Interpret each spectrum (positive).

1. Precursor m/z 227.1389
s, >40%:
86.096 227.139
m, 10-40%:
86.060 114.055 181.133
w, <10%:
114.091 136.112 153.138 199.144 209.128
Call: Composition C11H19N2O3+; not identified further. Elutes at 101 s.

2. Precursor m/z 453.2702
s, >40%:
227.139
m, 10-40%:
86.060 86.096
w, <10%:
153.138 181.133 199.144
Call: Composition C22H37N4O6+; not identified further. Elutes at 101 s.

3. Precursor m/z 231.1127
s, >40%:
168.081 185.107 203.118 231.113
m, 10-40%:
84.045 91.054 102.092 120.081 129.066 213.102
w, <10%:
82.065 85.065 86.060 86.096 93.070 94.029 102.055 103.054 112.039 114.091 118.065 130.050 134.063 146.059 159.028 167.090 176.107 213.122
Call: Composition C13H15N2O2+; not identified further. Elutes at 101 s.

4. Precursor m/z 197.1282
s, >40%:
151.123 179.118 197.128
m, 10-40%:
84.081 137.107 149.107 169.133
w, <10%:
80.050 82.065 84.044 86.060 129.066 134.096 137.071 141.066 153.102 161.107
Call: Composition C10H17N2O2+; not identified further. Elutes at 102 s.

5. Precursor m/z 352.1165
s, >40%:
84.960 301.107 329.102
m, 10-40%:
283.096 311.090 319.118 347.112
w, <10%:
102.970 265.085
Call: Unassigned. Elutes at 102 s.

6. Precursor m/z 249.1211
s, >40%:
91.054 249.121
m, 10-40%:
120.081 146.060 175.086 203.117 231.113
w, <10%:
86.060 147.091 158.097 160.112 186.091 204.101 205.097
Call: C11H18N2NaO3+; most likely C11H18N2O3 as [M+Na]+. No structure assigned. This ion alone may not settle the call. Elutes at 105 s.

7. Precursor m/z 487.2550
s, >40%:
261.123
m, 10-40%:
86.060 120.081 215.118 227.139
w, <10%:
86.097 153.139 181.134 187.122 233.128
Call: Composition C25H35N4O6+; not identified further. Elutes at 105 s.

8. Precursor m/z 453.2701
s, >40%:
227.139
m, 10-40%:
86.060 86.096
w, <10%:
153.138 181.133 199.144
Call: Composition C22H37N4O6+; not identified further. Class: Carboxylic acids and derivatives. Elutes at 106 s.

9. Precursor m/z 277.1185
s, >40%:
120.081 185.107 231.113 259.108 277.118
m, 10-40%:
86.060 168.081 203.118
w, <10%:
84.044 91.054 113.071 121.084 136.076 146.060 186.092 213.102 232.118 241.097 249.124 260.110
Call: C14H17N2O4+; most likely C14H16N2O4 as [M+H]+. No structure assigned. Elutes at 107 s.

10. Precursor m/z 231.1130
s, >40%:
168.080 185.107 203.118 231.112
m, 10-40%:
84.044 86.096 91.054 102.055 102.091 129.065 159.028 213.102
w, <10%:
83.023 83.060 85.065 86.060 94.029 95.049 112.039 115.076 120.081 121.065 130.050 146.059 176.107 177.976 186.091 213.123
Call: Composition C13H15N2O2+; not identified further. Elutes at 107 s.

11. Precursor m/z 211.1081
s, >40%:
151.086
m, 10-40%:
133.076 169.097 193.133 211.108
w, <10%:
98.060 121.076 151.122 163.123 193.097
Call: C10H15N2O3+; most likely C10H14N2O3 as [M+H]+. No structure assigned. Elutes at 107 s.

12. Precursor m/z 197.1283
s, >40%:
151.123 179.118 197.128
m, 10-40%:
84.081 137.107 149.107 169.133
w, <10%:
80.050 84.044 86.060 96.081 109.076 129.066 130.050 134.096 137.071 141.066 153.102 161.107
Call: Composition C10H17N2O2+; not identified further. Elutes at 108 s.

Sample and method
Mass spectrometer: Q Exactive
Method: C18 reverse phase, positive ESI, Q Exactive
Run type: blank
Data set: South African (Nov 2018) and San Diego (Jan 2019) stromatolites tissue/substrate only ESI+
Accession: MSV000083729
